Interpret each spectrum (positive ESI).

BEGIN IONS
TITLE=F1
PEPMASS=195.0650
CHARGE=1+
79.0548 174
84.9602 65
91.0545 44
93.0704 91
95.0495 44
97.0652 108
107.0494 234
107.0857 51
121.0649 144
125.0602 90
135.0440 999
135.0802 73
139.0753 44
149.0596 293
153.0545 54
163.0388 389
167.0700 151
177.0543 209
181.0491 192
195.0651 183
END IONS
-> Composition C10H11O4+; not identified further. Retention 0.3 min.
Peaks:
  79.0548 C6H7+
  91.0545 C7H7+
  93.0704 C7H9+
  95.0495 C6H7O+
  97.0652 C6H9O+ (loss of C4H2O3)
  107.0494 C7H7O+ (loss of C3H4O3)
  107.0857 C8H11+ (loss of C2O4)
  121.0649 C8H9O+ (loss of C2H2O3)
  125.0602 C7H9O2+ (loss of C3H2O2)
  135.0440 C8H7O2+ (loss of C2H4O2)
  139.0753 C8H11O2+ (loss of C2O2)
  149.0596 C9H9O2+ (loss of CH2O2)
  153.0545 C8H9O3+ (loss of C2H2O)
  163.0388 C9H7O3+ (loss of CH4O)
  167.0700 C9H11O3+ (loss of CO)
  177.0543 C10H9O3+ (loss of H2O)
  181.0491 C9H9O4+ (loss of CH2)
  195.0651 precursor

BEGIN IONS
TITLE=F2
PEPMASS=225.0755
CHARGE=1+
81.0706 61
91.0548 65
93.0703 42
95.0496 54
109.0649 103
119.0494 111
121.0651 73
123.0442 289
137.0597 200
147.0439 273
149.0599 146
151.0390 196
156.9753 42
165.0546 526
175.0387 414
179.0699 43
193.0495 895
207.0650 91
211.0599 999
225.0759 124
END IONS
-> Composition C11H13O5+; not identified further. Retention 0.3 min.
Peaks:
  81.0706 C6H9+
  91.0548 C7H7+
  93.0703 C7H9+
  95.0496 C6H7O+
  109.0649 C7H9O+
  119.0494 C8H7O+
  121.0651 C8H9O+
  123.0442 C7H7O2+
  137.0597 C8H9O2+ (loss of C3H4O3)
  147.0439 C9H7O2+ (loss of C2H6O3)
  149.0599 C9H9O2+ (loss of C2H4O3)
  151.0390 C8H7O3+ (loss of C3H6O2)
  165.0546 C9H9O3+ (loss of C2H4O2)
  175.0387 C10H7O3+ (loss of CH6O2)
  179.0699 C10H11O3+ (loss of CH2O2)
  193.0495 C10H9O4+ (loss of CH4O)
  207.0650 C11H11O4+ (loss of H2O)
  211.0599 C10H11O5+ (loss of CH2)
  225.0759 precursor

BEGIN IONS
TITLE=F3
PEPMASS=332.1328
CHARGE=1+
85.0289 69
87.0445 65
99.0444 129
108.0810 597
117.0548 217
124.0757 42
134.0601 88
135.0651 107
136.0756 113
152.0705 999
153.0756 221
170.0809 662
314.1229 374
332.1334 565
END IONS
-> Composition C14H22NO8+; not identified further. Retention 0.6 min.
Peaks:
  85.0289 C4H5O2+
  87.0445 C4H7O2+
  99.0444 C5H7O2+
  108.0810 C7H10N+
  117.0548 C5H9O3+
  124.0757 C7H10NO+
  134.0601 C8H8NO+
  135.0651 C5H11O4+
  136.0756 C8H10NO+
  152.0705 C8H10NO2+
  170.0809 C8H12NO3+
  314.1229 C14H20NO7+ (loss of H2O)
  332.1334 precursor

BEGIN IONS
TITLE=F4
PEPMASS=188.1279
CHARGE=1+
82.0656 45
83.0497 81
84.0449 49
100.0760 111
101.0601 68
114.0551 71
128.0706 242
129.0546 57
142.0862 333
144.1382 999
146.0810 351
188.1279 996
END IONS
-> Composition C9H18NO3+; not identified further. Retention 0.6 min.
Peaks:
  82.0656 C5H8N+
  83.0497 C5H7O+
  84.0449 C4H6NO+
  100.0760 C5H10NO+ (loss of C4H8O2)
  101.0601 C5H9O2+ (loss of C4H9NO)
  114.0551 C5H8NO2+ (loss of C4H10O)
  128.0706 C6H10NO2+ (loss of C3H8O)
  129.0546 C6H9O3+ (loss of C3H9N)
  142.0862 C7H12NO2+ (loss of C2H6O)
  144.1382 C8H18NO+ (loss of CO2)
  146.0810 C6H12NO3+ (loss of C3H6)
  188.1279 precursor

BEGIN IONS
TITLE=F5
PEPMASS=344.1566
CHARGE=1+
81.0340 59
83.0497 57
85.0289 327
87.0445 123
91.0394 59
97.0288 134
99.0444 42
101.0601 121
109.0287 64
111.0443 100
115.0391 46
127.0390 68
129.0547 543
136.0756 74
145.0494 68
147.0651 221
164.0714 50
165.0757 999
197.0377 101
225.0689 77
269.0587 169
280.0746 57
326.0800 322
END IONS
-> Ion C12H26NO10+, likely [M+NH4]+ of C12H22O10; structure open. Retention 0.6 min.
Peaks:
  81.0340 C5H5O+
  83.0497 C5H7O+
  85.0289 C4H5O2+
  87.0445 C4H7O2+
  91.0394 C3H7O3+
  97.0288 C5H5O2+
  99.0444 C5H7O2+
  101.0601 C5H9O2+
  109.0287 C6H5O2+
  111.0443 C6H7O2+
  115.0391 C5H7O3+
  127.0390 C6H7O3+
  129.0547 C6H9O3+
  145.0494 C6H9O4+
  147.0651 C6H11O4+
  164.0714 C9H10NO2+
  165.0757 C6H13O5+

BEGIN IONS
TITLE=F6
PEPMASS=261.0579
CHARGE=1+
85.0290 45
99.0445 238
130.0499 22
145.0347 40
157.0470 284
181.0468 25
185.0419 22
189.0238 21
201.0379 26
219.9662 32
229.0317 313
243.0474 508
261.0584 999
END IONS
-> Ion C8H14NaO8+, likely [M+Na]+ of C8H14O8; structure open. Retention 0.7 min.
Structure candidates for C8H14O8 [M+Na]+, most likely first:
  COC1(C(=O)O)OC(CO)C(O)C(O)C1O: 14%
  something else: 86%
Peaks:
  85.0290 C4H5O2+
  99.0445 C5H7O2+
  157.0470 C5H10NaO4+
  181.0468 C7H10NaO4+ (loss of CH4O4)
  185.0419 C6H10NaO5+ (loss of C2H4O3)
  201.0379 C6H10NaO6+ (loss of C2H4O2)
  229.0317 C7H10NaO7+ (loss of CH4O)
  243.0474 C8H12NaO7+ (loss of H2O)
  261.0584 precursor

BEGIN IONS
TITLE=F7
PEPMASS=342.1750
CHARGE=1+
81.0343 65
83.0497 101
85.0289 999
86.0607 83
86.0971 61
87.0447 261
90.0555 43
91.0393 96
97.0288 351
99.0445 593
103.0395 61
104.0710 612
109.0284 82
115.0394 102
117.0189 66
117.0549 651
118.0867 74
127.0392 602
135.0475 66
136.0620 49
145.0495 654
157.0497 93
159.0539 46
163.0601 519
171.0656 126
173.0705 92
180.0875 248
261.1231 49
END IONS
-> Composition C13H28NO9+; not identified further. Retention 0.7 min.
Peaks:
  81.0343 C5H5O+
  83.0497 C5H7O+
  85.0289 C4H5O2+
  87.0447 C4H7O2+
  91.0393 C3H7O3+
  97.0288 C5H5O2+
  99.0445 C5H7O2+
  103.0395 C4H7O3+
  109.0284 C6H5O2+
  115.0394 C5H7O3+
  117.0189 C4H5O4+
  117.0549 C5H9O3+
  127.0392 C6H7O3+
  145.0495 C6H9O4+
  157.0497 C7H9O4+
  163.0601 C6H11O5+
  171.0656 C8H11O4+
  180.0875 C6H14NO5+

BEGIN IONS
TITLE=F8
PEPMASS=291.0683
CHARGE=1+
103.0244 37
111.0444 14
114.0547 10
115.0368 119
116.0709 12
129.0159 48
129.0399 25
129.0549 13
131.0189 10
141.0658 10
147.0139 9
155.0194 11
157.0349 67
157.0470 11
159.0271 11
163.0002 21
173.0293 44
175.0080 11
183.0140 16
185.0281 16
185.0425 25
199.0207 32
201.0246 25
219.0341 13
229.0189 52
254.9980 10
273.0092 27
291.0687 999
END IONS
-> Ion C9H16NaO9+, likely [M+Na]+ of C9H16O9; structure open. Retention 0.7 min.
Peaks:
  111.0444 C6H7O2+
  115.0368 C3H8NaO3+
  129.0159 C3H6NaO4+
  129.0549 C6H9O3+
  155.0194 C3H7O7+
  157.0349 C3H9O7+
  157.0470 C5H10NaO4+
  159.0271 C4H8NaO5+
  173.0293 C3H9O8+
  175.0080 C2H7O9+
  183.0140 C4H7O8+
  185.0425 C6H10NaO5+
  199.0207 C6H8NaO6+ (loss of C3H8O3)
  201.0246 C4H9O9+ (loss of C5H7Na)
  291.0687 precursor

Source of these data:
Organism or sample type: Stachytarpheta cayennensis
MS platform: Q Exactive
Latitude and longitude as deposited: 21.63 N, 158.04 W
Material: plant
Extract: methanol-water (4:1)
Method: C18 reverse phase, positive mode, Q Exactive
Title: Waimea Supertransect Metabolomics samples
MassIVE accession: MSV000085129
